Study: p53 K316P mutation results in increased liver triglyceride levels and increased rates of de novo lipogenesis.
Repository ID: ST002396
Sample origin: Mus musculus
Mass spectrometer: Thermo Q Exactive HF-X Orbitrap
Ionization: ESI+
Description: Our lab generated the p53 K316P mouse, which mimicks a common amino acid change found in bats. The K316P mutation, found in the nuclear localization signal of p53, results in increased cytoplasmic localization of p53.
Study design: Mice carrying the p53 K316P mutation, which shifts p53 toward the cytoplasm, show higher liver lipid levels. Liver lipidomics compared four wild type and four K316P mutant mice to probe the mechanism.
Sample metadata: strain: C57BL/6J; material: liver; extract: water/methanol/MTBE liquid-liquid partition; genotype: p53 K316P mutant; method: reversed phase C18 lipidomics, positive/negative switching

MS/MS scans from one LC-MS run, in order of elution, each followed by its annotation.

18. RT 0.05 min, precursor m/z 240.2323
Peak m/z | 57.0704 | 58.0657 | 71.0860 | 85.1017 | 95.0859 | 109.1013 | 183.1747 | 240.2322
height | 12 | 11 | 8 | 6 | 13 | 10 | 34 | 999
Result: Ion formula C15H30NO+; adduct and structure open. Estimated probability 1.00.

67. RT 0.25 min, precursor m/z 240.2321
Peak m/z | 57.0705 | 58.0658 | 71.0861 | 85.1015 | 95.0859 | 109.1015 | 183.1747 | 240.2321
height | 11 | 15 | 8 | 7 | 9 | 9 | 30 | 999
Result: Ion formula C15H30NO+; adduct and structure open. Estimated probability 1.00.

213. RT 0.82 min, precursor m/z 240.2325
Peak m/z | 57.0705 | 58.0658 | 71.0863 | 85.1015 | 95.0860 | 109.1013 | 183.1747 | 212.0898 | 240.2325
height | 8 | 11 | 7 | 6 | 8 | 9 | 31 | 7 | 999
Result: Ion formula C15H30NO+; adduct and structure open. Estimated probability 1.00.

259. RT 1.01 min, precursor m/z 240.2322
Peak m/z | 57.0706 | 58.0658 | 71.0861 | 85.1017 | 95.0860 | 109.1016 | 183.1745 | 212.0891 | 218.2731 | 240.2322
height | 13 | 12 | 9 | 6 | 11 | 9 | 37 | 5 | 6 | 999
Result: Ion formula C15H30NO+; adduct and structure open. Estimated probability 1.00.

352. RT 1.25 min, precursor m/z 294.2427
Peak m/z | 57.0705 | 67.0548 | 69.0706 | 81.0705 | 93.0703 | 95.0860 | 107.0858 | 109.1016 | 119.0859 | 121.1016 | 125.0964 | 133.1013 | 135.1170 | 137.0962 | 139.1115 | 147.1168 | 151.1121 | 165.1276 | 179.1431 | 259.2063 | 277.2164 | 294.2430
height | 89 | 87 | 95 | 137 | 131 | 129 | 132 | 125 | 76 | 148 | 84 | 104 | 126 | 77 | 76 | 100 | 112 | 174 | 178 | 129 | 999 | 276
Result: Ion formula C18H32NO2+; adduct and structure open. Estimated probability 1.00.

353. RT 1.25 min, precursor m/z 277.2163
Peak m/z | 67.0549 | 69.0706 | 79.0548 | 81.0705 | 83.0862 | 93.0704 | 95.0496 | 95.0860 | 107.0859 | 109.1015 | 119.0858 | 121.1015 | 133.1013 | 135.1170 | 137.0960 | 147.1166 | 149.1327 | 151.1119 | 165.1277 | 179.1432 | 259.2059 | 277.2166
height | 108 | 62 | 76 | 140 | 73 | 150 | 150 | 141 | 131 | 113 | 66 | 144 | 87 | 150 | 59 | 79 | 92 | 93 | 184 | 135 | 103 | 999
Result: Ion formula C18H29O2+; adduct and structure open. Estimated probability 1.00. Possibly an in-source product of 352.

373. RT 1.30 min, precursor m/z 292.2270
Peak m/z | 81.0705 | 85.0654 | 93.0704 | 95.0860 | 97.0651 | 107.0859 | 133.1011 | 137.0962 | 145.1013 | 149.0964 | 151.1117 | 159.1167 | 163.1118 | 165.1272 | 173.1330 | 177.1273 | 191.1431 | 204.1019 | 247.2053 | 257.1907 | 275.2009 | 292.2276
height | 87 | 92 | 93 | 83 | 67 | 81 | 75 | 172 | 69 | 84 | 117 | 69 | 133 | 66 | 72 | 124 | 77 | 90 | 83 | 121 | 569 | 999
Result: Ion formula probably C18H30NO2+. Estimated probability 0.76.

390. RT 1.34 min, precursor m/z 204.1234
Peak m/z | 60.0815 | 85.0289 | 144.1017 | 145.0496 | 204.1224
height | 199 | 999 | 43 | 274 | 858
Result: Ion formula C9H18NO4+; adduct and structure open. Estimated probability 1.00.

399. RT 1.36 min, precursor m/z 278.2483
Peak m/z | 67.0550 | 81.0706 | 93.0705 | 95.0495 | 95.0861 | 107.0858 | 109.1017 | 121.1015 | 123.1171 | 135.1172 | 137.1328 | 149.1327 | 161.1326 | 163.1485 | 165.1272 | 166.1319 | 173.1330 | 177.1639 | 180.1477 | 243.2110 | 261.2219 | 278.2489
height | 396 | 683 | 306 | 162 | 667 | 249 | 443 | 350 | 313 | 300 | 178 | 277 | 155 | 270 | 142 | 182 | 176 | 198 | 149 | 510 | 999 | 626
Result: Ion formula C18H32NO+; adduct and structure open. Estimated probability 0.99.

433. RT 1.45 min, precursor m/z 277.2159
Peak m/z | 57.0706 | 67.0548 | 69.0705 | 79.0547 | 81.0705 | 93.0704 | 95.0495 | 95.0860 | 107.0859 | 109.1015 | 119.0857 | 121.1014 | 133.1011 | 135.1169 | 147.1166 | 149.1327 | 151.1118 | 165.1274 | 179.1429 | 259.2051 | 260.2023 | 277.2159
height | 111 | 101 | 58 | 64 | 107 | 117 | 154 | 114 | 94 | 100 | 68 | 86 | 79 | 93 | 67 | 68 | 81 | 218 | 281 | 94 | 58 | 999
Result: Ion formula C18H29O2+; adduct and structure open. Estimated probability 1.00.

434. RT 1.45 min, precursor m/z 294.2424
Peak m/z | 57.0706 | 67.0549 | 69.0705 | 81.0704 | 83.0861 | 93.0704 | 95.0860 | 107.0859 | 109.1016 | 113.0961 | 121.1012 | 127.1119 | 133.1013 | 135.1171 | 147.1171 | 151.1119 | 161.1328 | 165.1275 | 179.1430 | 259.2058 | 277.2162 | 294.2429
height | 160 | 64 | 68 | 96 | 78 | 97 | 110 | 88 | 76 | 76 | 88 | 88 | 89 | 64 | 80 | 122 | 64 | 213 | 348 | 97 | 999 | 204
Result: Ion formula C18H32NO2+; adduct and structure open. Estimated probability 1.00.

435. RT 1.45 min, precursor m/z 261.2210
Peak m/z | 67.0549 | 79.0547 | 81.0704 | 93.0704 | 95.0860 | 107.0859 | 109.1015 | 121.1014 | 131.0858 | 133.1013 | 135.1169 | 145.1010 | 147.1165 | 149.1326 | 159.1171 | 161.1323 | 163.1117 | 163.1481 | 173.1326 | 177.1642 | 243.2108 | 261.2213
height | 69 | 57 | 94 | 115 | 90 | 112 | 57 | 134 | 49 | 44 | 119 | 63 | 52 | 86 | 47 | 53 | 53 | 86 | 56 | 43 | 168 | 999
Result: Ion formula C18H29O+; adduct and structure open. Class: Fatty Acyls. Estimated probability 1.00.

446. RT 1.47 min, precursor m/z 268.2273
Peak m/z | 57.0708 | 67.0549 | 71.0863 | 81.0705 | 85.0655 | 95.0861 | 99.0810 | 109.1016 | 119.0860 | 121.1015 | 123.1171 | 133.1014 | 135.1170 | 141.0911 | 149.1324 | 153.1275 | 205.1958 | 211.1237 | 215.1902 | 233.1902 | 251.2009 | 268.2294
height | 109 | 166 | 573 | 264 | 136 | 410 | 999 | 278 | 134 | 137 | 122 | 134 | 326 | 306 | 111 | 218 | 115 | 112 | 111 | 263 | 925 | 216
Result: Ion formula C16H30NO2+; adduct and structure open. Estimated probability 0.99.

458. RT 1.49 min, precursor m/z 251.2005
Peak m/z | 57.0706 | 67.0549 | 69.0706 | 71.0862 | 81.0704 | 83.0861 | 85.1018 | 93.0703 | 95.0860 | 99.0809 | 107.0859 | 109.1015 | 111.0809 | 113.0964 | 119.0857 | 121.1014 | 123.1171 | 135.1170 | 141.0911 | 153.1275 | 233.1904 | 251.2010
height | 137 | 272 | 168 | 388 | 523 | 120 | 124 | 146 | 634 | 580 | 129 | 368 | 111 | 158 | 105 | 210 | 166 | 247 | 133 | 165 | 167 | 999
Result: Ion formula C16H27O2+; adduct and structure open. Estimated probability 1.00.

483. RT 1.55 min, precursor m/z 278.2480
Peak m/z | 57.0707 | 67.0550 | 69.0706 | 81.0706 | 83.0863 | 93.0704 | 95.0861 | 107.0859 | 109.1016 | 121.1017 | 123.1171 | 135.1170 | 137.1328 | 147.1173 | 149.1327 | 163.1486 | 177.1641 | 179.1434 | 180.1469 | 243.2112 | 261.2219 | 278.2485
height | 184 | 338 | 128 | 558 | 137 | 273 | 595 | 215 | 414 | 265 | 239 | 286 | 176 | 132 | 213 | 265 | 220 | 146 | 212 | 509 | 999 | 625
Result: Ion formula C18H32NO+; adduct and structure open. Estimated probability 0.99.

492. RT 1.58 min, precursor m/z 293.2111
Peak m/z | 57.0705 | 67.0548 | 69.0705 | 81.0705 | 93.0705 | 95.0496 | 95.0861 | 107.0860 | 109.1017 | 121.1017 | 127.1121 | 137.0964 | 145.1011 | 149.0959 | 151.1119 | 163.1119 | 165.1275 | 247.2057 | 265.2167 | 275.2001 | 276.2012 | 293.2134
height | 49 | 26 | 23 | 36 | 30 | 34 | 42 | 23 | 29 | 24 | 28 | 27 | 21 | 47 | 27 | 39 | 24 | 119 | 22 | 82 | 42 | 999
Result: Ion formula C18H29O3+; adduct and structure open. Estimated probability 1.00.

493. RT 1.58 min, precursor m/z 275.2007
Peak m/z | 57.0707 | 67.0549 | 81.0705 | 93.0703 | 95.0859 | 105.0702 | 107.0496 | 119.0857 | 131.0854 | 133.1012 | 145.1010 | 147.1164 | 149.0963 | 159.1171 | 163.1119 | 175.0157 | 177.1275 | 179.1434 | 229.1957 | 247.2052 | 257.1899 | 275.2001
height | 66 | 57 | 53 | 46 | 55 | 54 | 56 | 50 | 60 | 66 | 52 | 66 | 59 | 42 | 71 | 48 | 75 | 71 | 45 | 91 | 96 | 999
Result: Ion formula C18H27O2+; adduct and structure open. Estimated probability 0.99.

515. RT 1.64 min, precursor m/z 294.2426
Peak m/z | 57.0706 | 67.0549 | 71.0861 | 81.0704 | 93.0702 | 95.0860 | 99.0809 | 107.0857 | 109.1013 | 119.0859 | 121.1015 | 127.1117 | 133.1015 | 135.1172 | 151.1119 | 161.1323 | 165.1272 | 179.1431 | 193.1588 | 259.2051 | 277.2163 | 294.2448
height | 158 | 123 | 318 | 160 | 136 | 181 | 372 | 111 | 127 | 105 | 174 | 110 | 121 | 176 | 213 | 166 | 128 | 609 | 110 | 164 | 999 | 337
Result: Ion formula C18H32NO2+; adduct and structure open. Estimated probability 0.99.

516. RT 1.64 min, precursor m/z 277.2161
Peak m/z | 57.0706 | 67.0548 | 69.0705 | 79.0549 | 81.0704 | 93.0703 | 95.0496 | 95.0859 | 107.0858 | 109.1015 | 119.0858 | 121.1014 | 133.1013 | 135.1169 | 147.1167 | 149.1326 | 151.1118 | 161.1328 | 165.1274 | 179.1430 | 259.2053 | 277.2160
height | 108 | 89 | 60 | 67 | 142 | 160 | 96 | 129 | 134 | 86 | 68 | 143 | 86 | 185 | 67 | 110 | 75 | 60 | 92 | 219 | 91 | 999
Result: Ion formula C18H29O2+; adduct and structure open. Estimated probability 1.00.

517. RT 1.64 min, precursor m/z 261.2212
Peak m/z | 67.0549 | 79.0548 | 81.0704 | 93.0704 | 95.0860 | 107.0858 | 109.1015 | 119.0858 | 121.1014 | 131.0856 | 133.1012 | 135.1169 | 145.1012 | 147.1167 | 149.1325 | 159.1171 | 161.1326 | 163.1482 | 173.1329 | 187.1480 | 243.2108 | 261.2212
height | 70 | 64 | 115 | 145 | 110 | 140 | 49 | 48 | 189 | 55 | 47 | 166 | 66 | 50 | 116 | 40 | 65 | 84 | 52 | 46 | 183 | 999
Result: Ion formula C18H29O+; adduct and structure open. Class: Fatty Acyls. Estimated probability 1.00.

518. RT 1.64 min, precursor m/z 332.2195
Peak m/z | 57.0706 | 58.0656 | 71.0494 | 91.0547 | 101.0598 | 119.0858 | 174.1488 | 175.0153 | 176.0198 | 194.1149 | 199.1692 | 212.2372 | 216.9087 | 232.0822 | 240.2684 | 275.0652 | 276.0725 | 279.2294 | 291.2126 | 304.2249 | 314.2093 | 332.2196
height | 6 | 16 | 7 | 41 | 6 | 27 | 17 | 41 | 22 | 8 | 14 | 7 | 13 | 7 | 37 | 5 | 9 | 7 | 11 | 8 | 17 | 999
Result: Ion formula C18H31NNaO3+; adduct and structure open. This ion alone may not settle the call. Estimated probability 0.94.

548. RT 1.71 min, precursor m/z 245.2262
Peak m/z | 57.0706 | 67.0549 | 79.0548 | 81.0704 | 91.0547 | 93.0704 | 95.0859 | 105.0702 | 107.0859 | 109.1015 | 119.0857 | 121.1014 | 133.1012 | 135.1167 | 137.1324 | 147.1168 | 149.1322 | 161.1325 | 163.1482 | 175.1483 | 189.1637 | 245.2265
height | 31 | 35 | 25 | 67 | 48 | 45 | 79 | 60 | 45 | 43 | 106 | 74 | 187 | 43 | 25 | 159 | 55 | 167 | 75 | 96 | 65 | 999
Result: Ion formula C18H29+; adduct and structure open. Estimated probability 1.00.

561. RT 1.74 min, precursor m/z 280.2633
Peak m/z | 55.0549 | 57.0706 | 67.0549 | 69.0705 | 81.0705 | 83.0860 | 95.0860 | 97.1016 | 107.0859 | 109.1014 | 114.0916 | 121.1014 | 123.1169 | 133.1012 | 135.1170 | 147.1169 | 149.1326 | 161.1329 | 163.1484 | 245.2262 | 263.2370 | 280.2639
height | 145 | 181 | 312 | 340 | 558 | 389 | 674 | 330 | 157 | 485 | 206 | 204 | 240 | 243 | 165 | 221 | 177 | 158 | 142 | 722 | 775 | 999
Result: Ion formula C18H34NO+; adduct and structure open. Estimated probability 1.00.

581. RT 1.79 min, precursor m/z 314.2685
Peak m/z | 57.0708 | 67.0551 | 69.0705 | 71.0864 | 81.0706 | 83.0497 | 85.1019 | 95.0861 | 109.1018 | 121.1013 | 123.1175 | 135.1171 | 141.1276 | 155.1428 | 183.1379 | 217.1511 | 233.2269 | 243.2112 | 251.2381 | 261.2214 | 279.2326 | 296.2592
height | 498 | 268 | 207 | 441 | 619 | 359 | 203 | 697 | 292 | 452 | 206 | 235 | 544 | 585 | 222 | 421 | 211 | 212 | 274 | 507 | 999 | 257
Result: Ion formula C18H36NO3+; adduct and structure open. Estimated probability 1.00.

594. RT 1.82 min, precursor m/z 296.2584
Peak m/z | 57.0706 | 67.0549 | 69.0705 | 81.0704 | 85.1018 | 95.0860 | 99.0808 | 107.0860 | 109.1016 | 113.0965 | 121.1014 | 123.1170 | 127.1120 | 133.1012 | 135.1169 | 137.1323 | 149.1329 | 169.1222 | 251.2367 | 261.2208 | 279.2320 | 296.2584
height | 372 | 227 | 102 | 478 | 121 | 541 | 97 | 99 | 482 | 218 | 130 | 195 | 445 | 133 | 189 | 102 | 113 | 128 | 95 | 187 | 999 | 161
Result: Ion formula C18H34NO2+; adduct and structure open. Estimated probability 1.00.
